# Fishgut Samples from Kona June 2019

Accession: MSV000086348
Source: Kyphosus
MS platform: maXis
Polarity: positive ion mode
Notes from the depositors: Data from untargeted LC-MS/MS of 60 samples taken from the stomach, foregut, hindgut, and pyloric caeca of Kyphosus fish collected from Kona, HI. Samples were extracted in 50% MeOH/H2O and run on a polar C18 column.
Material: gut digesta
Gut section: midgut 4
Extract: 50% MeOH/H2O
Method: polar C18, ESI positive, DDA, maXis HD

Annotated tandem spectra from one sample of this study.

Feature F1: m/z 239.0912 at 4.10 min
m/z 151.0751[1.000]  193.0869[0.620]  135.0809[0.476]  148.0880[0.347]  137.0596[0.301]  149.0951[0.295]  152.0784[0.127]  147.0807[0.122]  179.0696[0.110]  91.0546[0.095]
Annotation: Ion C12H15O5+, likely [M+H]+ of C12H14O5; structure open.
Assigned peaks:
- 91.0546 C7H7+
- 135.0809 C9H11O+
- 137.0596 C8H9O2+
- 147.0807 C10H11O+ (loss of C2H4O4)
- 149.0951 C10H13O+ (loss of C2H2O4)
- 151.0751 C9H11O2+ (loss of C3H4O3)
- 179.0696 C10H11O3+ (loss of C2H4O2)
- 193.0869 C11H13O3+ (loss of CH2O2)

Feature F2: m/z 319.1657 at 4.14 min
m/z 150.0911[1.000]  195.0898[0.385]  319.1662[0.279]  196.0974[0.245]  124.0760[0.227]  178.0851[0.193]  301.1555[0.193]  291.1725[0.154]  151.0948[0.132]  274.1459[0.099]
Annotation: The ion is C17H23N2O4+.
Assigned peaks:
- 124.0760 C7H10NO+
- 150.0911 C9H12NO+
- 178.0851 C10H12NO2+
- 196.0974 C10H14NO3+
- 274.1459 C16H20NO3+ (loss of CH3NO)
- 291.1725 C16H23N2O3+ (loss of CO)
- 301.1555 C17H21N2O3+ (loss of H2O)
- 319.1662 C17H23N2O4+ (precursor)

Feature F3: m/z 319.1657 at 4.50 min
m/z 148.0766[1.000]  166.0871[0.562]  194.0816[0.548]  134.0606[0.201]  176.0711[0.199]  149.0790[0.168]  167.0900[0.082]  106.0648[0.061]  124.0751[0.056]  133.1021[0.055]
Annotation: Ion C17H23N2O4+, likely [M+H]+ of C17H22N2O4; structure open.
Assigned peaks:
- 106.0648 C7H8N+
- 124.0751 C7H10NO+
- 133.1021 C10H13+
- 134.0606 C8H8NO+
- 148.0766 C9H10NO+
- 166.0871 C9H12NO2+
- 176.0711 C10H10NO2+
- 194.0816 C10H12NO3+

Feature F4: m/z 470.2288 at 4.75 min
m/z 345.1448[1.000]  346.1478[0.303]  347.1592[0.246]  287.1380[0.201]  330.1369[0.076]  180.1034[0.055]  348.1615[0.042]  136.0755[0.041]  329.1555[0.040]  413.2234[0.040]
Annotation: Not annotated.

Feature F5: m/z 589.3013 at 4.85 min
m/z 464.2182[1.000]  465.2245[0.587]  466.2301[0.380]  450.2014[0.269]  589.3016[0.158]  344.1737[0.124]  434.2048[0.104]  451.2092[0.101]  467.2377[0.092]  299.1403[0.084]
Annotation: Ion C33H41N4O6+, likely [M+H]+ of C33H40N4O6; structure open. Class: Tetrapyrroles and derivatives.
Structure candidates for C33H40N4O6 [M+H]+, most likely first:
- CC=C1C(=CC2=NC(=Cc3[nH]c(CC4NC(=O)C(CC)=C4C)c(C)c3CCC(=O)O)C(CCC(=O)O)=C2C)NC(=O)C1C (in silico) 0.13
- not listed 0.87
Assigned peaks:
- 299.1403 C17H19N2O3+
- 434.2048 C25H28N3O4+
- 450.2014 C25H28N3O5+
- 451.2092 C27H31O6+
- 464.2182 C26H30N3O5+
- 465.2245 C28H33O6+
- 589.3016 C33H41N4O6+ (precursor)

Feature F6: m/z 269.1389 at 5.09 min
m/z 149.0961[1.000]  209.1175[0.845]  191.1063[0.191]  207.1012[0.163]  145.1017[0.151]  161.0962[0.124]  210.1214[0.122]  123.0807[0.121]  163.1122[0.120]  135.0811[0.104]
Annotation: Ion C14H21O5+, likely [M+H]+ of C14H20O5; structure open.
Structure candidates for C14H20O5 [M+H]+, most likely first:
- 3,4-dimethyl-5-carboxyethyl-2-furanpentanoic acid, Cc1c(CCCCC(=O)O)oc(CCC(=O)O)c1C 0.38
- CC(=O)C1CCC(C)C2CCC3(C)OOC12C(=O)O3 0.10
- 2-[2-(carboxymethyl)-5-hydroxy-2-adamantyl]acetic acid, O=C(O)CC1(CC(=O)O)C2CC3CC1CC(O)(C3)C2 0.05
- CC1CCC2CC(=O)OC3OC4(C)CCC1C23OO4 0.04
- not listed 0.43
Assigned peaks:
- 123.0807 C8H11O+
- 135.0811 C9H11O+
- 145.1017 C11H13+
- 149.0961 C10H13O+
- 161.0962 C11H13O+
- 163.1122 C11H15O+
- 191.1063 C12H15O2+ (loss of C2H6O3)
- 207.1012 C12H15O3+ (loss of C2H6O2)
- 209.1175 C12H17O3+ (loss of C2H4O2)

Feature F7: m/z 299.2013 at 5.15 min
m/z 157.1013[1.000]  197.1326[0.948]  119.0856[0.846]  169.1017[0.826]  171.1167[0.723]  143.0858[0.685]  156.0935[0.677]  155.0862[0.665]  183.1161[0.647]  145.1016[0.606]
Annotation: The ion is C20H27O2+.
Assigned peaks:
- 119.0856 C9H11+
- 143.0858 C11H11+
- 145.1016 C11H13+
- 155.0862 C12H11+
- 157.1013 C12H13+
- 169.1017 C13H13+
- 171.1167 C13H15+
- 183.1161 C14H15+
- 197.1326 C15H17+

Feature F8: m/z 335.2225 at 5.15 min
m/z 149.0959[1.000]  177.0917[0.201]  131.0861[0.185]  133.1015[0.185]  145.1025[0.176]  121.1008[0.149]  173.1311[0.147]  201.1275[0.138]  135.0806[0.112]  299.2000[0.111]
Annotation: The ion is C20H31O4+.
Assigned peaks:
- 121.1008 C9H13+
- 131.0861 C10H11+
- 133.1015 C10H13+
- 135.0806 C9H11O+
- 145.1025 C11H13+
- 149.0959 C10H13O+
- 177.0917 C11H13O2+
- 201.1275 C14H17O+
- 299.2000 C20H27O2+ (loss of 2 H2O)

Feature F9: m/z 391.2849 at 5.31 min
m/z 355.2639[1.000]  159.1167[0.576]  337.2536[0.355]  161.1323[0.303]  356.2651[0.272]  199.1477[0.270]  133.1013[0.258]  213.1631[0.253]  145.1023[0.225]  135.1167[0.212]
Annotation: Ion C24H39O4+, likely [M+H]+ of C24H38O4; structure open. Class: Steroids and steroid derivatives.
Structure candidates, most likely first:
- CC(CCC(=O)O)C1CCC2C3CC(=O)C4CC(O)CCC4(C)C3CCC12C as [M+H]+ 0.16
- 3beta,7beta-Dihydroxychol-5-en-24-oic Acid, CC(CCC(=O)O)C1CCC2C3C(O)C=C4CC(O)CCC4(C)C3CCC12C as [M+H]+ 0.06
- Muricholic acid, CC(CCC(=O)O)C1CCC2C3C(O)C(O)C4CC(O)CCC4(C)C3CCC12C as [M+H-H2O]+ 0.04
- 12alpha-hydroxy-3-oxo-5beta-cholan-24-oate, CC(CCC(=O)O)C1CCC2C3CCC4CC(=O)CCC4(C)C3CC(O)C12C as [M+H]+ 0.04
- not listed 0.70
Assigned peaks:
- 133.1013 C10H13+
- 135.1167 C10H15+
- 145.1023 C11H13+
- 159.1167 C12H15+
- 161.1323 C12H17+
- 199.1477 C15H19+
- 213.1631 C16H21+
- 337.2536 C24H33O+ (loss of 3 H2O)
- 355.2639 C24H35O2+ (loss of 2 H2O)

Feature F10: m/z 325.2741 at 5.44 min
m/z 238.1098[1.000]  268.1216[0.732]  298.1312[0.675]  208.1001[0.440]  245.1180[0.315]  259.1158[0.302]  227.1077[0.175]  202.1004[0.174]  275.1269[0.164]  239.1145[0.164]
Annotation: No annotation.

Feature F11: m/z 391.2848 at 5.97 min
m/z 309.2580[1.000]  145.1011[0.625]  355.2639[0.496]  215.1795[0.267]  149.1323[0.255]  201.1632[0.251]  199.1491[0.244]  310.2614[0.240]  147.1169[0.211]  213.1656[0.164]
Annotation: C24H38O4, seen as [M+H]+. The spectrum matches 12-Ketolithocholic acid, CC12CCC(O)CC1CCC1C2CC(=O)C2(C)C(C(C)CCC(=O)O)CCC12 (MSI level 2). Class: Lipids and lipid-like molecules / Steroids and steroid derivatives.
Assigned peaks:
- 145.1011 C11H13+
- 147.1169 C11H15+
- 149.1323 C11H17+
- 199.1491 C15H19+
- 201.1632 C15H21+
- 213.1656 C16H21+
- 215.1795 C16H23+
- 309.2580 C23H33+ (loss of CH6O4)
- 355.2639 C24H35O2+ (loss of 2 H2O)

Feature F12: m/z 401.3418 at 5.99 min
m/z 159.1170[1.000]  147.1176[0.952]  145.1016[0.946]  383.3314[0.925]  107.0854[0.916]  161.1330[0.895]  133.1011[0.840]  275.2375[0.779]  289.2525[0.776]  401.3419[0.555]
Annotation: The ion is C27H45O2+. Class: Steroids and steroid derivatives.
Assigned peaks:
- 107.0854 C8H11+
- 133.1011 C10H13+
- 145.1016 C11H13+
- 147.1176 C11H15+
- 159.1170 C12H15+
- 161.1330 C12H17+
- 275.2375 C19H31O+
- 289.2525 C20H33O+
- 383.3314 C27H43O+ (loss of H2O)
- 401.3419 C27H45O2+ (precursor)

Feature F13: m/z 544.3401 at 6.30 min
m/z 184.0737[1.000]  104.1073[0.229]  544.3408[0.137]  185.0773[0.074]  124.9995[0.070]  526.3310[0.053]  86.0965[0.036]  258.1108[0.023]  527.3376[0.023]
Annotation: [M+H]+ of LPC 20:4, C28H50NO7P (rule-based lipid annotation).
Assigned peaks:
- 104.1073 C5H14NO+
- 124.9995 C2H6O4P+
- 184.0737 C5H15NO4P+
- 526.3310 C28H49NO6P+ (loss of H2O)
- 544.3408 C28H51NO7P+ (precursor)

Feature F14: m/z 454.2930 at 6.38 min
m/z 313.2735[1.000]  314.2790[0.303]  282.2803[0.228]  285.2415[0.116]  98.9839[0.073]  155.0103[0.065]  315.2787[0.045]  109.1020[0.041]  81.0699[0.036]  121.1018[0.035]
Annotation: Fragments are those of a lysophosphatidylethanolamine. Mass fits LPE 16:0, C21H44NO7P, as [M+H]+. The spectrum gives chain length, not branching or attachment site.
Assigned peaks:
- 98.9839 H4O4P+
- 109.1020 C8H13+
- 155.0103 C3H8O5P+
- 282.2803 C18H36NO+
- 285.2415 C17H33O3+
- 313.2735 C19H37O3+

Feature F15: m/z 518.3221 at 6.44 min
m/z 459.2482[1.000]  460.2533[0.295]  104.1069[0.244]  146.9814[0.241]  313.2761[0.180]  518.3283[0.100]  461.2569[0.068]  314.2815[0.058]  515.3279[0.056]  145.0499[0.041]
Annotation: Tentative: LPC 16:0 (C24H50NO7P, [M+Na]+). Branching and the place of the chain on the backbone are not determined. Belongs to lysophosphatidylcholine.
Assigned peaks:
- 104.1069 C5H14NO+
- 146.9814 C2H5NaO4P+
- 313.2761 C19H37O3+
- 459.2482 C21H41NaO7P+ (loss of C3H9N)
- 518.3283 C24H50NNaO7P+ (precursor)

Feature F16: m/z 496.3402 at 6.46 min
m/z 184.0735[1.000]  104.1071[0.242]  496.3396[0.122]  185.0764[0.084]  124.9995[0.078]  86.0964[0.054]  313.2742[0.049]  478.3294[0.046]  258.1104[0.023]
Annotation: Fragments are those of a lysophosphatidylcholine. Mass fits LPC 16:0, C24H50NO7P, as [M+H]+.
Assigned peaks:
- 86.0964 C5H12N+
- 104.1071 C5H14NO+
- 124.9995 C2H6O4P+
- 184.0735 C5H15NO4P+
- 313.2742 C19H37O3+
- 478.3294 C24H49NO6P+ (loss of H2O)
- 496.3396 C24H51NO7P+ (precursor)

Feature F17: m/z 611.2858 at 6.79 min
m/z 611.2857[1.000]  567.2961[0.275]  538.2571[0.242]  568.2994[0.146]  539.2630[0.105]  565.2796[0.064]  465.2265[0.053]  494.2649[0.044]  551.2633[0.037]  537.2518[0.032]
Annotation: Ion C35H39N4O6+, likely [M+H]+ of C35H38N4O6; structure open. Class: Tetrapyrroles and derivatives.
Assigned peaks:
- 537.2518 C32H33N4O4+ (loss of C3H6O2)
- 538.2571 C34H36NO5+ (loss of CH3N3O)
- 551.2633 C33H35N4O4+ (loss of C2H4O2)
- 565.2796 C34H37N4O4+ (loss of CH2O2)
- 567.2961 C34H39N4O4+ (loss of CO2)
- 611.2857 C35H39N4O6+ (precursor)

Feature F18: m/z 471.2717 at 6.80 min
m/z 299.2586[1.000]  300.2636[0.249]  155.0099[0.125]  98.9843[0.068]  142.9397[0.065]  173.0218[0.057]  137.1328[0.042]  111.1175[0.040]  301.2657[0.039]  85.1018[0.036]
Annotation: [M+H]+ of LPG 15:0, C21H43O9P.
Assigned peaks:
- 98.9843 H4O4P+
- 137.1328 C10H17+
- 155.0099 C3H8O5P+
- 173.0218 C3H10O6P+
- 299.2586 C18H35O3+

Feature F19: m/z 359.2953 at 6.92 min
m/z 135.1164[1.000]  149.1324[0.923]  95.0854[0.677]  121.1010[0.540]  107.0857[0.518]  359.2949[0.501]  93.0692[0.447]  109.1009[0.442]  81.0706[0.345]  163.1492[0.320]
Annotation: [M+H-H2O]+ of Lithocholic acid (C24H40O3); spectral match. CC(CCC(=O)O)C1CCC2C3CCC4CC(O)CCC4(C)C3CCC12C. Belongs to Steroids and steroid derivatives.
Assigned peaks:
- 81.0706 C6H9+
- 93.0692 C7H9+
- 95.0854 C7H11+
- 107.0857 C8H11+
- 109.1009 C8H13+
- 121.1010 C9H13+
- 135.1164 C10H15+
- 149.1324 C11H17+
- 163.1492 C12H19+
- 359.2949 C24H39O2+ (precursor)

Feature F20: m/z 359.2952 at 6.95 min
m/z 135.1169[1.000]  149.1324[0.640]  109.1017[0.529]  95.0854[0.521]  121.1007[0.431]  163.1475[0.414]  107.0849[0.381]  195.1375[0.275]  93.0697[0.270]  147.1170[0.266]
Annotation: [M+H-H2O]+ of Lithocholic acid (C24H40O3); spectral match. CC(CCC(=O)O)C1CCC2C3CCC4CC(O)CCC4(C)C3CCC12C. Belongs to Lipids and lipid-like molecules > Steroids and steroid derivatives.
Assigned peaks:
- 93.0697 C7H9+
- 95.0854 C7H11+
- 107.0849 C8H11+
- 109.1017 C8H13+
- 121.1007 C9H13+
- 135.1169 C10H15+
- 147.1170 C11H15+
- 149.1324 C11H17+
- 163.1475 C12H19+
- 195.1375 C12H19O2+

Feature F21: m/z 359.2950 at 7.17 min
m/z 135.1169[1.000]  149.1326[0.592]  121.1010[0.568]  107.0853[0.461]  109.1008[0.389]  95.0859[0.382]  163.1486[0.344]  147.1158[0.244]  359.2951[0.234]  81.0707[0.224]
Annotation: The ion is C24H39O2+. Class: Steroids and steroid derivatives.
Assigned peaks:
- 81.0707 C6H9+
- 95.0859 C7H11+
- 107.0853 C8H11+
- 109.1008 C8H13+
- 121.1010 C9H13+
- 135.1169 C10H15+
- 147.1158 C11H15+
- 149.1326 C11H17+
- 163.1486 C12H19+
- 359.2951 C24H39O2+ (precursor)

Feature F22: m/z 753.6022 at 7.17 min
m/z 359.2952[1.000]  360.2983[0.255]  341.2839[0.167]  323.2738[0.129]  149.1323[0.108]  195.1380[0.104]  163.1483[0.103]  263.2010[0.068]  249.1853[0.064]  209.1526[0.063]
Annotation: The ion is C48H81O6+. Class: Steroids and steroid derivatives.
Assigned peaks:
- 149.1323 C11H17+
- 163.1483 C12H19+
- 195.1380 C12H19O2+
- 209.1526 C13H21O2+
- 249.1853 C16H25O2+
- 263.2010 C17H27O2+
- 323.2738 C24H35+
- 341.2839 C24H37O+
- 359.2952 C24H39O2+

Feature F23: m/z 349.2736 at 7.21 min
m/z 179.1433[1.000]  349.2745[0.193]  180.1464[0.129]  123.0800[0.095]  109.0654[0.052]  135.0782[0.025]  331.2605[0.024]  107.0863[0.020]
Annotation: The ion is C22H37O3+.
Assigned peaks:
- 109.0654 C7H9O+
- 123.0800 C8H11O+
- 179.1433 C12H19O+
- 349.2745 C22H37O3+ (precursor)

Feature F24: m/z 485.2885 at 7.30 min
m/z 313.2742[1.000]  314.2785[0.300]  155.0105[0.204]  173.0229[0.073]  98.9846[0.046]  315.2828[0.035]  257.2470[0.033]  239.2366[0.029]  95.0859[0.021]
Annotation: [M+H]+ of LPG 16:0, C22H45O9P; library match, given at the level the spectrum supports. Belongs to lysophosphatidylglycerol.
Assigned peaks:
- 155.0105 C3H8O5P+
- 239.2366 C16H31O+
- 257.2470 C16H33O2+
- 313.2742 C19H37O3+

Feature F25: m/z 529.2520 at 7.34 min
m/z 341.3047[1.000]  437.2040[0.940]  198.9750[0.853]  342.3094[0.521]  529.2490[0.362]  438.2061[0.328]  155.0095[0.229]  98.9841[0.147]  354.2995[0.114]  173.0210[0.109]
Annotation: No annotation.

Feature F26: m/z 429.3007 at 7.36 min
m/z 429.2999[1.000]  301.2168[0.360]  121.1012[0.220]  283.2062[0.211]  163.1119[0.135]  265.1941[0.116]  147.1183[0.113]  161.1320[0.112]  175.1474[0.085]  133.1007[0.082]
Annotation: The ion is C27H41O4+. Class: Prenol lipids.
Structure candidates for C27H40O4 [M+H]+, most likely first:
- CC(=O)OC1CC2C3(C)CCCC(C)(C)C3CCC2(C)C2CC=C(C=O)C(C=O)C12C 0.12
- not listed 0.88
Assigned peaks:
- 121.1012 C9H13+
- 133.1007 C10H13+
- 147.1183 C11H15+
- 161.1320 C12H17+
- 163.1119 C11H15O+
- 175.1474 C13H19+
- 265.1941 C20H25+
- 283.2062 C20H27O+
- 301.2168 C20H29O2+
- 429.2999 C27H41O4+ (precursor)

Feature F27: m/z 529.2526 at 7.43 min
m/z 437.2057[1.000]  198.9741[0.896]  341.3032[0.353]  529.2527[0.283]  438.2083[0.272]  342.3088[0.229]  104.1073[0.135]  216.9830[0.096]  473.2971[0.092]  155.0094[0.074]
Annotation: No annotation.

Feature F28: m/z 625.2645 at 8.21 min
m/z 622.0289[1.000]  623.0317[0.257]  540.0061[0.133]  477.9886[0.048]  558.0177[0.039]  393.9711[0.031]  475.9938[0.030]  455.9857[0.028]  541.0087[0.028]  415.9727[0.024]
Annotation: No annotation.

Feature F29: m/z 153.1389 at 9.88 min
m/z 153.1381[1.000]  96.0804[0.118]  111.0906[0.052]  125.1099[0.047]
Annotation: The ion is C9H17N2+. Class: Azepanes.
Assigned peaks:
- 96.0804 C6H10N+ (loss of C3H7N)
- 111.0906 C6H11N2+ (loss of C3H6)
- 153.1381 C9H17N2+ (precursor)

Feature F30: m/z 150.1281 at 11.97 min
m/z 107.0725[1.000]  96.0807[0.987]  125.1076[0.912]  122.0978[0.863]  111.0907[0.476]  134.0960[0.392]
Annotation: The ion is C10H16N+.
Assigned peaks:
- 96.0807 C6H10N+ (loss of C4H6)
- 122.0978 C8H12N+ (loss of C2H4)
- 134.0960 C9H12N+ (loss of CH4)
